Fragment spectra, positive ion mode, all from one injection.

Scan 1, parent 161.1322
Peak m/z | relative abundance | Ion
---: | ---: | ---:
78.931 | 6 | 
81.070 | 8 | C6H9+ (loss of C6H8)
91.055 | 6 | C7H7+ (loss of C5H10)
105.070 | 46 | C8H9+ (loss of C4H8)
108.852 | 4 | 
111.969 | 13 | 
119.086 | 59 | C9H11+ (loss of C3H6)
120.849 | 5 | 
129.979 | 6 | 
133.101 | 26 | C10H13+ (loss of C2H4)
161.132 | 100 | precursor
Result: Ion formula C12H17+; adduct and structure open. Retention 7.1 min.
Candidates for C12H18O [M+H-H2O]+, with the chance of each: CC1(C)C2CC=C(C3(O)CC3)C1C2 6% | 2-ethenyl-6-ethylidenebicyclo[2.2.2]octan-2-ol, C=CC1(O)CC2CCC1C(=CC)C2 6% | none of these 88%

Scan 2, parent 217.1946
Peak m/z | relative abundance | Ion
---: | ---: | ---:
55.055 | 5 | C4H7+
67.055 | 3 | C5H7+
69.071 | 9 | C5H9+
80.948 | 7 | 
81.071 | 17 | C6H9+
83.086 | 4 | C6H11+
90.977 | 3 | 
93.070 | 5 | C7H9+
95.086 | 28 | C7H11+
105.070 | 16 | C8H9+
107.086 | 22 | C8H11+
109.101 | 34 | C8H13+
119.086 | 19 | C9H11+ (loss of C7H14)
121.101 | 23 | C9H13+ (loss of C7H12)
123.117 | 17 | C9H15+ (loss of C7H10)
129.071 | 2 | 
133.101 | 17 | C10H13+ (loss of C6H12)
135.117 | 7 | C10H15+ (loss of C6H10)
137.132 | 3 | C10H17+ (loss of C6H8)
147.117 | 25 | C11H15+ (loss of C5H10)
159.117 | 5 | C12H15+ (loss of C4H10)
161.132 | 42 | C12H17+ (loss of C4H8)
162.137 | 3 | 
174.137 | 3 | 
175.148 | 17 | C13H19+ (loss of C3H6)
189.164 | 8 | C14H21+ (loss of C2H4)
199.148 | 6 | 
217.195 | 100 | precursor
Result: Ion formula C16H25+; adduct and structure open. Retention 7.1 min.

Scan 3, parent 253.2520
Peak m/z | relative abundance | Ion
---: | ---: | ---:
55.055 | 12 | C4H7+
57.071 | 94 | C4H9+
67.055 | 30 | C5H7+
69.071 | 15 | C5H9+
71.050 | 3 | 
71.086 | 100 | C5H11+
72.089 | 2 | 
73.065 | 8 | C4H9O+
81.070 | 68 | C6H9+
82.074 | 2 | 
83.086 | 15 | C6H11+
85.065 | 4 | 
85.102 | 2 | 
95.086 | 32 | C7H11+
97.102 | 17 | C7H13+
99.081 | 2 | 
109.101 | 30 | C8H13+
111.117 | 8 | C8H15+
123.117 | 38 | C9H15+
124.120 | 2 | 
125.132 | 2 | 
137.132 | 5 | C10H17+
141.127 | 70 | C9H17O+
142.131 | 4 | 
151.148 | 2 | 
169.158 | 4 | C11H21O+ (loss of C6H12)
235.242 | 8 | C17H31+ (loss of H2O)
253.252 | 28 | precursor
Result: Ion formula C17H33O+; adduct and structure open. Likely class: Fatty Acyls. Retention 7.1 min.

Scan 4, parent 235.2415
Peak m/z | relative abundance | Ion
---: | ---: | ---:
57.071 | 11 | C4H9+
67.055 | 48 | C5H7+
69.071 | 15 | C5H9+
81.070 | 84 | C6H9+
83.086 | 11 | C6H11+
93.071 | 7 | C7H9+
95.086 | 100 | C7H11+
97.102 | 16 | C7H13+
109.101 | 75 | C8H13+
123.117 | 48 | C9H15+
137.133 | 11 | C10H17+ (loss of C7H14)
177.165 | 7 | C13H21+ (loss of C4H10)
179.178 | 6 | 
235.242 | 33 | precursor
Result: Ion formula C17H31+; adduct and structure open. Retention 7.2 min.
Candidates, with the chance of each: heptadeca-8,10-dien-7-ol, CCCCCCC=CC=CC(O)CCCCCC as [M+H-H2O]+ 12% | heptadeca-9,11-dien-8-ol, CCCCCC=CC=CC(O)CCCCCCC as [M+H-H2O]+ 12% | heptadeca-7,9-dien-6-ol, CCCCCCCC=CC=CC(O)CCCCC as [M+H-H2O]+ 12% | 3Z,6Z,9Z-Heptadecatriene, CCC=CCC=CCC=CCCCCCCC as [M+H]+ 8% | none of these 56%

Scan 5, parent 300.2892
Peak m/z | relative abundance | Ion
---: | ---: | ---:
57.071 | 8 | C4H9+
62.061 | 100 | C2H8NO+
69.071 | 2 | C5H9+
71.086 | 7 | C5H11+
81.071 | 2 | C6H9+
83.086 | 2 | C6H11+
85.102 | 5 | C6H13+
95.086 | 4 | C7H11+
97.102 | 1 | C7H13+
109.101 | 1 | C8H13+
239.237 | 1 | 
282.279 | 4 | C18H36NO+ (loss of H2O)
283.263 | 10 | C18H35O2+ (loss of NH3)
300.289 | 13 | precursor
Result: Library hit: Palmitoylethanolamide; C18H37NO2; [M+H]+; CCCCCCCCCCCCCCCC(=O)NCCO. The spectrum does not place double bonds or branches. Class: Organic acids and derivatives > Carboximidic acids and derivatives. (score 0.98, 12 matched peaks). Retention 7.2 min.

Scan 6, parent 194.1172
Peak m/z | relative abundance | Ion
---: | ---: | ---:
53.993 | 2 | 
58.066 | 16 | C3H8N+
79.054 | 3 | C6H7+
81.070 | 4 | C6H9+
93.070 | 4 | C7H9+
95.086 | 4 | C7H11+ (loss of C4H5NO2)
107.086 | 2 | C8H11+ (loss of C3H5NO2)
109.102 | 3 | C8H13+ (loss of C3H3NO2)
116.969 | 2 | 
121.101 | 3 | C9H13+ (loss of C2H3NO2)
134.835 | 2 | 
135.044 | 55 | C8H7O2+ (loss of C3H9N)
135.117 | 7 | C10H15+ (loss of CHNO2)
175.149 | 4 | 
177.163 | 3 | 
194.117 | 100 | precursor
Result: Ion formula C11H16NO2+; adduct and structure open. Retention 7.3 min.
Candidates for C11H16NO2 [M]+, with the chance of each: (4-carboxyphenyl)methyl-trimethylazanium, C[N+](C)(C)Cc1ccc(C(=O)O)cc1 30% | none of these 70%

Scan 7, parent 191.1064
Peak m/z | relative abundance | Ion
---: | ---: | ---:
78.080 | 5 | 
107.119 | 6 | 
114.106 | 6 | 
133.065 | 8 | C9H9O+ (loss of C3H6O)
135.080 | 30 | C9H11O+ (loss of C3H4O)
163.112 | 16 | C11H15O+ (loss of CO)
173.096 | 7 | C12H13O+ (loss of H2O)
176.084 | 6 | C11H12O2+•
191.106 | 100 | precursor
Result: Ion formula C12H15O2+; adduct and structure open. Retention 7.7 min.

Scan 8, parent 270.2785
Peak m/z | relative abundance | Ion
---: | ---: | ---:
57.071 | 27 | C4H9+
58.087 | 6 | 
71.086 | 26 | C5H11+
85.105 | 6 | 
158.154 | 44 | C9H20NO+
181.989 | 7 | 
270.279 | 100 | precursor
Result: Ion C17H36NO+, likely [M+H]+ of C17H35NO; structure open. Retention 7.8 min.
Candidates for C17H35NO [M+H]+, with the chance of each: N,N-bis(2-ethylhexyl)formamide, CCCCC(CC)CN(C=O)CC(CC)CCCC 28% | N,N-dioctylformamide, CCCCCCCCN(C=O)CCCCCCCC 6% | N-octylnonanamide, CCCCCCCCNC(=O)CCCCCCCC 4% | none of these 62%

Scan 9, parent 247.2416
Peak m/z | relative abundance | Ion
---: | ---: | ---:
55.055 | 6 | C4H7+
57.071 | 7 | C4H9+
67.055 | 19 | C5H7+
69.070 | 11 | C5H9+
71.086 | 4 | C5H11+
79.055 | 16 | C6H7+
81.070 | 33 | C6H9+
83.086 | 10 | C6H11+
93.070 | 33 | C7H9+
95.086 | 33 | C7H11+
97.102 | 6 | C7H13+
107.086 | 33 | C8H11+
109.101 | 20 | C8H13+
121.101 | 56 | C9H13+
122.105 | 2 | 
123.117 | 8 | C9H15+
124.087 | 35 | 
135.117 | 55 | C10H15+
136.120 | 3 | 
137.133 | 4 | C10H17+
149.132 | 36 | C11H17+ (loss of C7H14)
151.148 | 4 | C11H19+ (loss of C7H12)
163.148 | 20 | C12H19+ (loss of C6H12)
165.164 | 4 | C12H21+ (loss of C6H10)
177.164 | 14 | C13H21+ (loss of C5H10)
191.179 | 9 | C14H23+ (loss of C4H8)
229.195 | 4 | 
247.242 | 100 | precursor
Result: Ion formula C18H31+; adduct and structure open. Retention 7.9 min.

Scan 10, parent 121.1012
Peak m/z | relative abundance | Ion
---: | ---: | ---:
53.901 | 4 | 
55.055 | 6 | C4H7+ (loss of C5H6)
67.055 | 10 | C5H7+ (loss of C4H6)
70.942 | 12 | 
71.941 | 16 | 
79.055 | 51 | C6H7+ (loss of C3H6)
82.948 | 4 | 
88.953 | 7 | 
91.055 | 11 | C7H7+ (loss of C2H6)
93.070 | 100 | C7H9+ (loss of C2H4)
95.050 | 6 | 
95.061 | 8 | 
100.988 | 4 | 
103.055 | 5 | 
105.070 | 19 | C8H9+ (loss of CH4)
119.086 | 4 | 
121.101 | 80 | precursor
Result: Ion formula C9H13+; adduct and structure open. Retention 8.0 min.

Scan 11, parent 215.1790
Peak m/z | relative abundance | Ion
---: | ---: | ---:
57.071 | 7 | C4H9+
67.055 | 6 | C5H7+
81.070 | 9 | C6H9+
107.086 | 14 | C8H11+
121.101 | 9 | C9H13+ (loss of C7H10)
131.085 | 34 | C10H11+ (loss of C6H12)
145.101 | 27 | C11H13+ (loss of C5H10)
151.940 | 17 | 
159.117 | 33 | C12H15+ (loss of C4H8)
173.132 | 26 | C13H17+ (loss of C3H6)
215.179 | 100 | precursor
Result: Ion formula C16H23+; adduct and structure open. Retention 8.1 min.

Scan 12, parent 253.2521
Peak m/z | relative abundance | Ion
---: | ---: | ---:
55.055 | 10 | C4H7+
55.057 | 2 | 
57.071 | 84 | C4H9+
58.074 | 3 | 
59.050 | 4 | 
67.055 | 25 | C5H7+
69.071 | 13 | C5H9+
71.050 | 3 | 
71.086 | 100 | C5H11+
73.065 | 7 | C4H9O+
81.070 | 68 | C6H9+
83.086 | 17 | C6H11+
85.065 | 3 | 
85.102 | 3 | 
95.086 | 33 | C7H11+
97.102 | 19 | C7H13+
109.101 | 26 | C8H13+
111.117 | 6 | C8H15+
123.117 | 38 | C9H15+
125.133 | 4 | 
137.132 | 5 | C10H17+
141.127 | 63 | C9H17O+
142.131 | 5 | 
151.148 | 3 | 
169.159 | 3 | 
184.888 | 3 | 
235.242 | 11 | C17H31+ (loss of H2O)
253.252 | 28 | precursor
Result: Ion formula C17H33O+; adduct and structure open. Likely class: Fatty Acyls. Retention 8.1 min.

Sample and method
Source: Rattus norvegicus
MS platform: Q Exactive
Preparation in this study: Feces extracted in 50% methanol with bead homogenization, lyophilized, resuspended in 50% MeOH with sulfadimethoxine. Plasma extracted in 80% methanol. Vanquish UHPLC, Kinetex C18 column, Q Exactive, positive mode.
Run details: method: C18 reverse phase, positive mode, Q Exactive; time: time point 1; treatment: prebiotic diet (GOS and polydextrose); strain: Sprague Dawley; material: feces; extract: methanol-water methanol-water (1:1); latitude and longitude as deposited: 42.06 N, 87.67 W
Project: ONR Primary - Stool and Plasma
